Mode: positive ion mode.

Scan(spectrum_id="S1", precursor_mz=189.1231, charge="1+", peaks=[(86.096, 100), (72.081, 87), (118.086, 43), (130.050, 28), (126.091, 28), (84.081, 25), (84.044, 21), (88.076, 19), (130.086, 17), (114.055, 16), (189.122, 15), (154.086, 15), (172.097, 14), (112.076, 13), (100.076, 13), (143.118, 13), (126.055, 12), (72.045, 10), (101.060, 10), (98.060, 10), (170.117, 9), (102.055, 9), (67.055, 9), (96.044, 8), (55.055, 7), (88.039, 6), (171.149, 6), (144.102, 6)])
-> Ion C8H17N2O3+, likely [M+H]+ of C8H16N2O3; structure open. Estimated probability 0.83. Observed at 0.4 min.
Assigned peaks: 55.055: C4H7+ | 67.055: C5H7+ | 72.045: C3H6NO+ | 72.081: C4H10N+ | 84.044: C4H6NO+ | 84.081: C5H10N+ | 86.096: C5H12N+ | 88.039: C3H6NO2+ | 88.076: C4H10NO+ | 96.044: C5H6NO+ loss of C3H11NO2 | 98.060: C5H8NO+ loss of C3H9NO2 | 100.076: C5H10NO+ loss of C3H7NO2 | 101.060: C5H9O2+ loss of C3H8N2O | 102.055: C4H8NO2+ loss of C4H9NO | 112.076: C6H10NO+ loss of C2H7NO2 | 114.055: C5H8NO2+ loss of C3H9NO | 118.086: C5H12NO2+ loss of C3H5NO | 126.055: C6H8NO2+ loss of C2H9NO | 126.091: C7H12NO+ loss of CH5NO2 | 130.050: C5H8NO3+ loss of C3H9N | 130.086: C6H12NO2+ loss of C2H5NO | 143.118: C7H15N2O+ loss of CH2O2 | 144.102: C7H14NO2+ loss of CH3NO | 154.086: C8H12NO2+ loss of H2O + NH3 | 172.097: C8H14NO3+ loss of NH3 | 189.122: C8H17N2O3+ precursor

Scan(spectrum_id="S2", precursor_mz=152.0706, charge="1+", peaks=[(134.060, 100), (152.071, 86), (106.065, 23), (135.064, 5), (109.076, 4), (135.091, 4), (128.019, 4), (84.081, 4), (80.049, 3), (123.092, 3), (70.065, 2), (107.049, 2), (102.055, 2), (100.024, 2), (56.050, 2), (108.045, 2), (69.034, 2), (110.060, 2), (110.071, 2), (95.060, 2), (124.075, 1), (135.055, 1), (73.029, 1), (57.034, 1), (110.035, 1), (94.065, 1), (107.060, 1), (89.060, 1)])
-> Ion C8H10NO2+, likely [M+H]+ of C8H9NO2; structure open. Estimated probability 0.94. Observed at 0.3 min.
Structure candidates for C8H9NO2 [M+H]+, most likely first: N-Methylanthranilic Acid, CNc1ccccc1C(=O)O (45%) | 2-Amino-3-methylbenzoic acid, Cc1cccc(C(=O)O)c1N (4%) | something else (51%)
Assigned peaks: 106.065: C7H8N+ loss of CH2O2 | 134.060: C8H8NO+ loss of H2O | 152.071: C8H10NO2+ precursor

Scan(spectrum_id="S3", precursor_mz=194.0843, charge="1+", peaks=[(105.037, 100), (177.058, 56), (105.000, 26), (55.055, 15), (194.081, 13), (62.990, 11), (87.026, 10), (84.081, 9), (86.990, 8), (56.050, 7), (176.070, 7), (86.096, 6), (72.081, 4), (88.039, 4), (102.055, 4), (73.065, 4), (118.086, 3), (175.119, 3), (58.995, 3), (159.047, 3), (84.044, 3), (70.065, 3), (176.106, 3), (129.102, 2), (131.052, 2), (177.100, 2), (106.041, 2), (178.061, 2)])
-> Ion formula C7H16NO3S+; adduct and structure open. Estimated probability 1.00. Observed at 0.4 min.
Assigned peaks: 55.055: C4H7+ | 56.050: C3H6N+ | 62.990: CH3OS+ | 72.081: C4H10N+ | 84.081: C5H10N+ | 86.096: C5H12N+ | 86.990: C3H3OS+ | 87.026: C4H7S+ | 105.000: C3H5O2S+ loss of C4H11NO | 105.037: C4H9OS+ loss of C3H7NO2 | 177.058: C7H13O3S+ loss of NH3

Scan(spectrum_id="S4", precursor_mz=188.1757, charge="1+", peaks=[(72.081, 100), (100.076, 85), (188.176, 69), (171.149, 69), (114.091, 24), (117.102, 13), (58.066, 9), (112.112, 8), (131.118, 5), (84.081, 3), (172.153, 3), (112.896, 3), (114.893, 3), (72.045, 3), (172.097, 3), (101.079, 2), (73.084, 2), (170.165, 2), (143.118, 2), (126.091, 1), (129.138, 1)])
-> Best structure, with high confidence: N8-Acetylspermidine, CC(=O)NCCCCNCCCN (C9H21N3O, [M+H]+). Estimated probability 0.94. Observed at 0.3 min.
Structure candidates for C9H21N3O [M+H]+, most likely first: N8-Acetylspermidine, CC(=O)NCCCCNCCCN (94%) | something else (6%)
Assigned peaks: 58.066: C3H8N+ | 72.081: C4H10N+ | 100.076: C5H10NO+ loss of C4H12N2 | 112.112: C7H14N+ loss of C2H8N2O | 114.091: C6H12NO+ loss of C3H10N2 | 117.102: C5H13N2O+ loss of C4H9N | 131.118: C6H15N2O+ loss of C3H7N | 171.149: C9H19N2O+ loss of NH3 | 188.176: C9H22N3O+ precursor

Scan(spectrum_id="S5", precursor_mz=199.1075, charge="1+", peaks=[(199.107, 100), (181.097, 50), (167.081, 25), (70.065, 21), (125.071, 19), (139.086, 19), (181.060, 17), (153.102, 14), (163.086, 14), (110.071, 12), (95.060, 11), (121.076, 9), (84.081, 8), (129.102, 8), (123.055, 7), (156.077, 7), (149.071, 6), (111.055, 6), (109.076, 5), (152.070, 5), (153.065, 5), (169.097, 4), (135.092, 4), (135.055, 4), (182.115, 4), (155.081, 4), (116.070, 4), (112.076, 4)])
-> Ion formula C9H15N2O3+; adduct and structure open. Estimated probability 0.99. Observed at 0.3 min.
Assigned peaks: 70.065: C4H8N+ | 84.081: C5H10N+ | 95.060: C5H7N2+ | 109.076: C6H9N2+ loss of C3H6O3 | 111.055: C5H7N2O+ loss of C4H8O2 | 116.070: C5H10NO2+ loss of C4H5NO | 121.076: C7H9N2+ loss of C2H6O3 | 123.055: C6H7N2O+ loss of C3H8O2 | 125.071: C6H9N2O+ loss of C3H6O2 | 129.102: C6H13N2O+ loss of C3H2O2 | 135.055: C7H7N2O+ loss of C2H8O2 | 135.092: C8H11N2+ loss of CH2O2 + H2O | 139.086: C7H11N2O+ loss of C2H4O2 | 149.071: C8H9N2O+ loss of CH6O2 | 152.070: C8H10NO2+ loss of CH5NO | 153.102: C8H13N2O+ loss of CH2O2 | 155.081: C7H11N2O2+ loss of C2H4O | 163.086: C9H11N2O+ loss of 2 H2O | 167.081: C8H11N2O2+ loss of CH4O | 169.097: C8H13N2O2+ loss of CH2O | 181.097: C9H13N2O2+ loss of H2O | 199.107: C9H15N2O3+ precursor

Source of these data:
Source: Homo sapiens
Acquired on: Q Exactive
Preparation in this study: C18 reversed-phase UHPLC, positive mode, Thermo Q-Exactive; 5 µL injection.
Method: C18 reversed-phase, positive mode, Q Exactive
Time: waking
Study: SEED - - part 1 Jan 2018
